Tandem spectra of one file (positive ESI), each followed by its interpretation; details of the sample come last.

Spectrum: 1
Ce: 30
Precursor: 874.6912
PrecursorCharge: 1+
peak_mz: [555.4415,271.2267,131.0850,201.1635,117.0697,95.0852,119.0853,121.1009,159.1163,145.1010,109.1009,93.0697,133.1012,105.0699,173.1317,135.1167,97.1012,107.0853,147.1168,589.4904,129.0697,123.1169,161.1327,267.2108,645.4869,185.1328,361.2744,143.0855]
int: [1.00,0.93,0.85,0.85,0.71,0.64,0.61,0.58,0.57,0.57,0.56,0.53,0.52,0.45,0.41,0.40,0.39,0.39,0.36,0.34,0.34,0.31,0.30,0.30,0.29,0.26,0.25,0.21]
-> Composition C56H92NO6+; not identified further. RT 19.1 min.
Peak assignments: 93.0697 C7H9+; 95.0852 C7H11+; 97.1012 C7H13+; 105.0699 C8H9+; 107.0853 C8H11+; 109.1009 C8H13+; 117.0697 C9H9+; 119.0853 C9H11+; 121.1009 C9H13+; 123.1169 C9H15+; 129.0697 C10H9+; 131.0850 C10H11+; 133.1012 C10H13+; 135.1167 C10H15+; 143.0855 C11H11+; 145.1010 C11H13+; 147.1168 C11H15+; 159.1163 C12H15+; 161.1327 C12H17+; 173.1317 C13H17+; 185.1328 C14H17+; 201.1635 C15H21+; 267.2108 C20H27+; 271.2267 C16H31O3+; 555.4415 C39H57NO+•; 645.4869 C43H65O4+

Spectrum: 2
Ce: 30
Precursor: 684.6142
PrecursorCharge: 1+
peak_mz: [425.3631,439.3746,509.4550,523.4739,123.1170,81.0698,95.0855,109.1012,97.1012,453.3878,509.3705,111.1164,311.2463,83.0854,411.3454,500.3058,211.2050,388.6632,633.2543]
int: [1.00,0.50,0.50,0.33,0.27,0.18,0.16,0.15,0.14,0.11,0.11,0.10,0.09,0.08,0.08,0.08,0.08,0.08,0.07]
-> Level 3: TG 38:0 | C41H78O6 | [M+NH4]+. Only the total of carbons and double bonds is known. RT 19.1 min.
Peak assignments: 81.0698 C6H9+; 83.0854 C6H11+; 95.0855 C7H11+; 97.1012 C7H13+; 109.1012 C8H13+; 111.1164 C8H15+; 123.1170 C9H15+; 211.2050 C14H27O+; 411.3454 C25H47O4+; 509.4550 C32H61O4+

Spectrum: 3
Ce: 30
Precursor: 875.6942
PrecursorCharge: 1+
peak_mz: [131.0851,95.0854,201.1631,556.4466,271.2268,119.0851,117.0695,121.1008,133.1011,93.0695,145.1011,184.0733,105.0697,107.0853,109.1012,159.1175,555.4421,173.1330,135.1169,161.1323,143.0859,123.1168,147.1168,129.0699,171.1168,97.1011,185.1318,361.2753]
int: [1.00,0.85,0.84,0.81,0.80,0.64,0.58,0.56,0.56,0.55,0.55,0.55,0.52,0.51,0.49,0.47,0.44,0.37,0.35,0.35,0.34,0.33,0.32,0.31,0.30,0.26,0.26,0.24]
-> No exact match. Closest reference: TG 60:15 ([M+NH4]+ 962.7232), shifted by -87.0320 (-C3H5NO2). Ion formula C60H91O4+. The scaffold is a hypothesis. RT 19.1 min.
Peak assignments: 93.0695 C7H9+; 95.0854 C7H11+; 105.0697 C8H9+; 107.0853 C8H11+; 109.1012 C8H13+; 117.0695 C9H9+; 119.0851 C9H11+; 121.1008 C9H13+; 123.1168 C9H15+; 129.0699 C10H9+; 131.0851 C10H11+; 133.1011 C10H13+; 135.1169 C10H15+; 143.0859 C11H11+; 145.1011 C11H13+; 147.1168 C11H15+; 161.1323 C12H17+; 171.1168 C13H15+; 173.1330 C13H17+; 185.1318 C14H17+; 201.1631 C15H21+; 556.4466 C36H60O4+•

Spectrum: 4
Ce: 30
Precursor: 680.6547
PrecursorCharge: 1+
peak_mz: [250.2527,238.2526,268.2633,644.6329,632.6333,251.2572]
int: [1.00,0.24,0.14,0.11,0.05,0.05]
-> Ion C43H86NO4+, likely [M+H]+ of C43H85NO4; structure open. Likely class: Sphingolipids. RT 19.1 min.
Peak assignments: 238.2526 C16H32N+; 250.2527 C17H32N+; 268.2633 C17H34NO+; 632.6333 C42H82NO2+; 644.6329 C43H82NO2+

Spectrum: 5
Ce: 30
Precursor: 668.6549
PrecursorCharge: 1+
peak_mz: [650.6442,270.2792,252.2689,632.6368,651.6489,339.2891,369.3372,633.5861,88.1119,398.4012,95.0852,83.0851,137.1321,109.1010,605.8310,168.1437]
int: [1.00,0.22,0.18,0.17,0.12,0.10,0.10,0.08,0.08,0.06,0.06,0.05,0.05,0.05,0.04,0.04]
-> Ion C42H86NO4+, likely [M+H]+ of C42H85NO4; structure open. RT 19.1 min.
Peak assignments: 83.0851 C6H11+; 88.1119 C5H14N+; 95.0852 C7H11+; 109.1010 C8H13+; 137.1321 C10H17+; 252.2689 C17H34N+; 270.2792 C17H36NO+; 339.2891 C21H39O3+; 650.6442 C42H84NO3+

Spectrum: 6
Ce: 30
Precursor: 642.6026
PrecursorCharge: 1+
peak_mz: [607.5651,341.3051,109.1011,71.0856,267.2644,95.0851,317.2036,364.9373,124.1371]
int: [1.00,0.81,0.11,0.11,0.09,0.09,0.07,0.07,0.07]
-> Lipid: DG 18:0_18:0 (C39H76O5, [M+NH4]+). The spectrum gives chain length, not branching or attachment site. RT 19.1 min.
Peak assignments: 71.0856 C5H11+; 95.0851 C7H11+; 109.1011 C8H13+; 341.3051 C21H41O3+; 607.5651 C39H75O4+

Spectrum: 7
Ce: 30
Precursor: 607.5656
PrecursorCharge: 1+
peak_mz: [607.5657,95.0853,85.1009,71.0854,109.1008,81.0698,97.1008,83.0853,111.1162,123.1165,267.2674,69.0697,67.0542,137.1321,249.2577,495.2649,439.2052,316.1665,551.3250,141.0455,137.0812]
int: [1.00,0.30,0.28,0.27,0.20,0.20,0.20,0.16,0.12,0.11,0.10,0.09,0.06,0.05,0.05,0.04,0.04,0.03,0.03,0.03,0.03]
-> Composition C39H75O4+; not identified further. May be an in-source fragment of scan 6. RT 19.1 min.
Peak assignments: 67.0542 C5H7+; 69.0697 C5H9+; 71.0854 C5H11+; 81.0698 C6H9+; 83.0853 C6H11+; 85.1009 C6H13+; 95.0853 C7H11+; 97.1008 C7H13+; 109.1008 C8H13+; 111.1162 C8H15+; 123.1165 C9H15+; 137.0812 C5H13O4+; 137.1321 C10H17+; 249.2577 C18H33+; 267.2674 C18H35O+; 607.5657 precursor

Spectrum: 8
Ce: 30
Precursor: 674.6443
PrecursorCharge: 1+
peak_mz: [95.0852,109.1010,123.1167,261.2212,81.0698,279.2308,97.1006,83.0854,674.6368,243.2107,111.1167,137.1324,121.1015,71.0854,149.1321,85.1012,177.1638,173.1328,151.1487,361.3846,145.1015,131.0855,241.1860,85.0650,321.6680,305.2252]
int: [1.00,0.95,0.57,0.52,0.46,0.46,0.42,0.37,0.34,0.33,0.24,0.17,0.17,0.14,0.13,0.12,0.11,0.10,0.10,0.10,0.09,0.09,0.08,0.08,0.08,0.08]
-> Composition C44H84NO3+; not identified further. RT 19.2 min.
Peak assignments: 71.0854 C5H11+; 81.0698 C6H9+; 83.0854 C6H11+; 85.0650 C5H9O+; 85.1012 C6H13+; 95.0852 C7H11+; 97.1006 C7H13+; 109.1010 C8H13+; 111.1167 C8H15+; 121.1015 C9H13+; 123.1167 C9H15+; 131.0855 C10H11+; 137.1324 C10H17+; 145.1015 C11H13+; 149.1321 C11H17+; 151.1487 C11H19+; 173.1328 C13H17+; 177.1638 C13H21+; 243.2107 C18H27+; 261.2212 C18H29O+; 279.2308 C18H31O2+; 674.6368 precursor

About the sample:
Source: Caenorhabditis elegans
MS platform: Thermo Orbitrap ID-X Tribrid
Time: day 1 adult
Medium: NGM plates with OP50, 51 mM NaCl
Method: positive mode lipidomics, C18
Material: whole worms (day 1 adults)
Genotype: wild type
Run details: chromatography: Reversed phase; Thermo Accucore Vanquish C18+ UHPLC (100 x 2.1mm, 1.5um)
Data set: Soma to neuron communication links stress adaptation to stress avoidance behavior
